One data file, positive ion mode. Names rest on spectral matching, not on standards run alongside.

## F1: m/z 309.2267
{"peaks": [[59.049, 100, "C3H7O+"], [117.091, 25, "C6H13O2+"], [57.034, 6, "C3H5O+"], [175.133, 4, "C9H19O3+"]]}
Ion formula C15H33O6+; adduct and structure open. Retention 221 s.

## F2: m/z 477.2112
{"peaks": [[297.148, 100, "C19H21O3+"], [279.138, 94, "C19H19O2+"], [89.060, 47, "C4H9O2+"], [114.091, 38], [237.091, 34, "C16H13O2+"], [210.149, 31], [223.075, 25, "C15H11O2+"], [99.080, 21, "C6H11O+"], [133.086, 21, "C6H13O3+"], [100.112, 20], [211.075, 19, "C14H11O2+"], [85.028, 18, "C4H5O2+"], [251.106, 15, "C17H15O2+"], [261.127, 13, "C19H17O+"]]}
Likely formula C25H32O9 ([M+H]+, ion C25H33O9+). Retention 224 s.

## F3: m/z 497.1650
{"peaks": [[151.039, 100, "C8H7O3+"], [169.049, 16, "C8H9O4+"], [185.081, 14, "C9H13O4+"], [295.081, 8, "C14H15O7+"], [152.042, 6], [313.091, 4, "C14H17O8+"], [125.060, 4, "C7H9O2+"], [87.044, 4], [153.054, 3], [275.091, 3], [81.033, 3], [349.183, 3], [89.060, 3], [85.028, 3]]}
Ion formula C23H29O12+; adduct and structure open. Class: Tannins. Retention 224 s.

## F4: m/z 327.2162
{"peaks": [[59.049, 100, "C3H7O+"], [125.096, 22, "C8H13O+"], [107.085, 20, "C8H11+"], [137.060, 18, "C8H9O2+"], [93.070, 15, "C7H9+"], [163.075, 13, "C10H11O2+"], [99.044, 12, "C5H7O2+"], [109.065, 12, "C7H9O+"], [71.049, 11, "C4H7O+"], [143.106, 8, "C8H15O2+"], [95.049, 8, "C6H7O+"], [83.049, 7, "C5H7O+"], [95.085, 7, "C7H11+"], [198.149, 7]]}
Likely formula C18H30O5 ([M+H]+, ion C18H31O5+). Retention 225 s.

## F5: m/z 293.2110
{"peaks": [[127.112, 100, "C8H15O+"], [99.044, 90, "C5H7O2+"], [155.106, 72, "C9H15O2+"], [71.049, 63, "C4H7O+"], [275.200, 56, "C18H27O2+ loss of H2O"], [125.096, 54, "C8H13O+"], [147.117, 49, "C11H15+"], [153.091, 48, "C9H13O2+"], [123.080, 48, "C8H11O+"], [95.085, 47, "C7H11+"], [107.085, 45, "C8H11+"], [135.117, 43, "C10H15+"], [119.085, 42, "C9H11+"], [135.080, 40, "C9H11O+"]]}
Ion formula C18H29O3+; adduct and structure open. Retention 226 s.

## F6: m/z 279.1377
{"peaks": [[279.137, 100, "C19H19O2+ precursor"], [225.091, 49, "C15H13O2+ loss of C4H6"], [211.075, 48, "C14H11O2+ loss of C5H8"], [237.091, 46, "C16H13O2+ loss of C3H6"], [199.075, 9, "C13H11O2+ loss of C6H8"], [107.049, 7, "C7H7O+"], [131.049, 7, "C9H7O+"], [117.070, 6, "C9H9+"], [135.080, 6, "C9H11O+"], [223.075, 6, "C15H11O2+ loss of C4H8"], [238.095, 6], [226.094, 4], [132.057, 4], [251.106, 4, "C17H15O2+ loss of C2H4"]]}
Ion formula C19H19O2+; adduct and structure open. Retention 229 s.

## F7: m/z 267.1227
{"peaks": [[151.075, 100, "C9H11O2+"], [152.083, 99, "C9H12O2+•"], [166.062, 82, "C9H10O3+•"], [249.148, 60], [179.107, 59, "C11H15O2+ loss of C3H4O3"], [105.033, 57, "C7H5O+"], [210.089, 52, "C11H14O4+•"], [99.044, 50, "C5H7O2+"], [178.099, 46, "C11H14O2+•"], [209.117, 45, "C12H17O3+ loss of C2H2O2"], [267.122, 41, "C14H19O5+ precursor"], [231.138, 36], [191.107, 35, "C12H15O2+ loss of C2H4O3"], [249.112, 33, "C14H17O4+ loss of H2O"]]}
Ion formula C14H19O5+; adduct and structure open. Retention 231 s.

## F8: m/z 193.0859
{"peaks": [[161.060, 100, "C10H9O2+ loss of CH4O"], [133.065, 49, "C9H9O+ loss of C2H4O2"], [193.086, 33, "C11H13O3+ precursor"], [105.070, 31, "C8H9+ loss of C3H4O3"], [133.101, 11], [135.080, 9, "C9H11O+ loss of C2H2O2"], [135.044, 7, "C8H7O2+ loss of C3H6O"], [147.117, 7], [107.085, 7, "C8H11+ loss of C3H2O3"], [162.063, 6], [175.112, 6], [93.070, 5, "C7H9+"], [119.085, 5, "C9H11+ loss of C2H2O3"], [135.117, 4]]}
Ion formula C11H13O3+; adduct and structure open. Retention 232 s.

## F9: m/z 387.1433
{"peaks": [[177.054, 100, "C10H9O3+"], [149.060, 58, "C9H9O2+"], [161.060, 37, "C10H9O2+"], [167.070, 31, "C9H11O3+"], [207.065, 29, "C11H11O4+"], [133.065, 28, "C9H9O+"], [137.060, 28, "C8H9O2+"], [192.078, 22, "C11H12O3+•"], [179.070, 21, "C10H11O3+"], [387.144, 19, "C21H23O7+ precursor"], [147.044, 19, "C9H7O2+"], [191.070, 17, "C11H11O3+"], [105.070, 16, "C8H9+"], [337.105, 13]]}
Ion formula C21H23O7+; adduct and structure open. Retention 232 s.

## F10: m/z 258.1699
{"peaks": [[155.106, 100, "C9H15O2+"], [86.060, 46, "C4H8NO+"], [104.071, 36, "C4H10NO2+"], [95.085, 26, "C7H11+"], [240.159, 23, "C13H22NO3+ loss of H2O"], [137.096, 18, "C9H13O+"], [258.170, 18, "C13H24NO4+ precursor"], [109.101, 13, "C8H13+"], [119.085, 12, "C9H11+"], [222.148, 9, "C13H20NO2+ loss of 2 H2O"], [87.044, 7, "C4H7O2+"], [93.070, 6, "C7H9+"], [156.110, 5], [154.122, 5, "C9H16NO+"]]}
Likely formula C13H23NO4 ([M+H]+, ion C13H24NO4+). Retention 232 s.

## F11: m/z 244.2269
{"peaks": [[244.227, 100, "C14H30NO2+ precursor"], [87.044, 19, "C4H7O2+"], [158.190, 15, "C10H24N+ loss of C4H6O2"], [155.106, 8], [95.085, 2, "C7H11+"], [137.096, 1], [109.101, 1, "C8H13+"], [90.055, 1, "C3H8NO2+"], [119.085, 1, "C9H11+"], [132.102, 1, "C6H14NO2+"], [159.194, 1], [71.086, 1], [114.091, 1], [156.110, 1]]}
Ion formula C14H30NO2+; adduct and structure open. Retention 234 s.
Possible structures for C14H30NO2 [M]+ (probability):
0.30 3-carboxypropyl-dimethyl-octylazanium, CCCCCCCC[N+](C)(C)CCCC(=O)O
0.70 none of these

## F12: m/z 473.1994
{"peaks": [[473.198, 100, "C20H34NaO11+ precursor"], [89.060, 10, "C4H9O2+"], [85.028, 10, "C4H5O2+"], [145.049, 7, "C6H9O4+"], [210.149, 7], [463.813, 5], [463.313, 5], [87.044, 4, "C4H7O2+"], [114.091, 4], [133.086, 4, "C6H13O3+"], [127.039, 4, "C6H7O3+"], [100.112, 3], [257.099, 3, "C10H18NaO6+"], [182.153, 3]]}
Likely formula C20H34O11 ([M+Na]+, ion C20H34NaO11+). Class: Carboxylic acids and derivatives. This ion alone may not settle the call. Retention 234 s.

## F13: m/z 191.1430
{"peaks": [[133.101, 100, "C10H13+ loss of C3H6O"], [191.143, 21, "C13H19O+ precursor"], [167.977, 18], [137.096, 17, "C9H13O+ loss of C4H6"], [149.132, 14, "C11H17+ loss of C2H2O"], [173.132, 11, "C13H17+ loss of H2O"], [107.085, 11, "C8H11+ loss of C5H8O"], [139.982, 10], [121.101, 8, "C9H13+ loss of C4H6O"], [134.104, 6], [131.086, 5, "C10H11+ loss of C3H8O"], [116.966, 5], [109.101, 5, "C8H13+ loss of C5H6O"], [168.024, 5]]}
Ion formula C13H19O+; adduct and structure open. Retention 239 s.
Possible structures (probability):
0.04 CC1=CC(=O)CC(C)(C)C1C=CC(C)O as [M+H-H2O]+
0.04 4-(2,6,6-Trimethylcyclohexa-1,3-dienyl)but-3-en-2-one, CC(=O)C=CC1=C(C)C=CCC1(C)C as [M+H]+
0.04 CC(=O)C=CC1C(C)=CCC(O)C1(C)C as [M+H-H2O]+
0.03 Megastigmatrienone, C=CC=CC1C(C)=CC(=O)CC1(C)C as [M+H]+
0.85 none of these

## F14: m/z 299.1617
{"peaks": [[199.073, 100, "C6H16O5P+ (*OP(=O)(O)OCCOCCCC)"], [57.070, 78, "C4H9+ (*CCCC)"], [101.096, 59, "C6H13O+ (*CCOCCCC)"], [299.161, 41, "C12H28O6P+ precursor"], [55.055, 35, "C4H7+"], [83.085, 33, "C6H11+"], [143.010, 15, "C2H8O5P+"], [98.984, 15, "H4O4P+"], [59.049, 7, "C3H7O+"], [125.000, 5], [200.076, 4], [142.122, 3], [107.049, 3], [243.099, 3]]}
Bis(2-butoxyethyl) hydrogen phosphate, C12H27O6P, [M+H]+, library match (level 2). SMILES CCCCOCCOP(=O)(O)OCCOCCCC. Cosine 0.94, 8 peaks. Retention 242 s.

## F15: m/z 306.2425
{"peaks": [[107.049, 100, "C7H7O+"], [306.242, 84, "C19H32NO2+ precursor"], [131.049, 77, "C9H7O+"], [173.096, 39], [187.112, 35], [91.054, 32, "C7H7+"], [133.065, 27, "C9H9O+"], [159.080, 22, "C11H11O+"], [213.127, 20], [214.180, 18, "C12H24NO2+ loss of C7H8"], [147.080, 16, "C10H11O+"], [58.065, 8, "C3H8N+"], [189.127, 7, "C13H17O+"], [121.065, 6, "C8H9O+"]]}
Likely formula C19H32NO2 ([M]+, ion C19H32NO2+). Retention 242 s.
Possible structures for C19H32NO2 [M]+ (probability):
0.14 C[N+](C)(CCCCCCCCCC(=O)O)Cc1ccccc1 (in silico)
0.86 none of these

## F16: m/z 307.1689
{"peaks": [[107.049, 100, "C7H7O+"], [131.049, 80, "C9H7O+"], [173.096, 43, "C12H13O+"], [307.169, 43, "C21H23O2+ precursor"], [187.112, 33, "C13H15O+"], [133.065, 28, "C9H9O+"], [159.080, 23, "C11H11O+"], [213.127, 19, "C15H17O+ loss of C6H6O"], [147.080, 17, "C10H11O+"], [91.054, 12, "C7H7+"], [189.127, 7, "C13H17O+"], [214.180, 6], [121.065, 6, "C8H9O+"], [108.052, 4]]}
Ion formula C21H23O2+; adduct and structure open. Retention 242 s.

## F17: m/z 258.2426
{"peaks": [[258.242, 100, "C15H32NO2+ precursor"], [101.060, 12, "C5H9O2+"], [158.190, 10, "C10H24N+"], [55.054, 3, "C4H7+"], [83.049, 2, "C5H7O+"], [146.117, 1, "C7H16NO2+"], [141.091, 1, "C8H13O2+"], [57.070, 1, "C4H9+"], [159.194, 1], [95.085, 1, "C7H11+"]]}
Likely formula C15H32NO2 ([M]+, ion C15H32NO2+). Retention 243 s.
Possible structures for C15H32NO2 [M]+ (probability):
0.20 CCCCCCCC[N+](C)(C)CCCCC(=O)O (in silico)
0.80 none of these

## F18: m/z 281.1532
{"peaks": [[211.075, 100, "C14H11O2+ loss of C5H10"], [281.153, 72, "C19H21O2+ precursor"], [225.091, 27, "C15H13O2+ loss of C4H8"], [197.059, 23, "C13H9O2+ loss of C6H12"], [199.075, 11, "C13H11O2+ loss of C6H10"], [239.106, 9, "C16H15O2+ loss of C3H6"], [212.078, 8], [213.091, 6, "C14H13O2+ loss of C5H8"], [263.144, 4], [183.080, 3], [226.094, 3], [207.080, 3], [198.063, 2]]}
Ion formula C19H21O2+; adduct and structure open. Retention 244 s.

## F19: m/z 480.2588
{"peaks": [[107.049, 100, "C7H7O+"], [283.169, 66, "C19H23O2+"], [189.127, 27, "C13H17O+"], [85.028, 12, "C4H5O2+"], [284.172, 7], [147.080, 7, "C10H11O+"], [133.065, 6, "C9H9O+"], [145.049, 4, "C6H9O4+"], [108.052, 4], [127.039, 3, "C6H7O3+"], [97.028, 3, "C5H5O2+"], [282.157, 3]]}
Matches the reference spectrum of 2-[1,7-bis(4-hydroxyphenyl)heptan-3-yloxy]-6-(hydroxymethyl)oxane-3,4,5-triol. Formula C25H34O8, ion [M+NH4]+, structure OCC1OC(OC(CCCCc2ccc(O)cc2)CCc2ccc(O)cc2)C(O)C(O)C1O. A positional isomer or stereoisomer could give the same spectrum. Compound class: Diarylheptanoids. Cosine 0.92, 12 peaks. Retention 244 s.

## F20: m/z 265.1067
{"peaks": [[173.060, 100, "C11H9O2+ loss of C3H8O3"], [205.086, 90, "C12H13O3+ loss of C2H4O2"], [217.086, 51, "C13H13O3+ loss of CH4O2"], [145.065, 33, "C10H9O+"], [190.062, 22, "C11H10O3+•"], [203.070, 16, "C12H11O3+ loss of C2H6O2"], [117.070, 9, "C9H9+"], [235.096, 8, "C13H15O4+ loss of CH2O"], [206.089, 7], [174.063, 6], [247.132, 5], [99.044, 5, "C5H7O2+"], [187.075, 4], [265.106, 4, "C14H17O5+ precursor"]]}
Ion formula C14H17O5+; adduct and structure open. Retention 244 s.

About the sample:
Source given for the study: built environment
Instrument: Q Exactive
Setting: research building
Surface location: floor_lab
Extract: 50% ethanol
Material: cloth surface swab
Method: C18 positive ESI Q Exactive Plus
Dataset: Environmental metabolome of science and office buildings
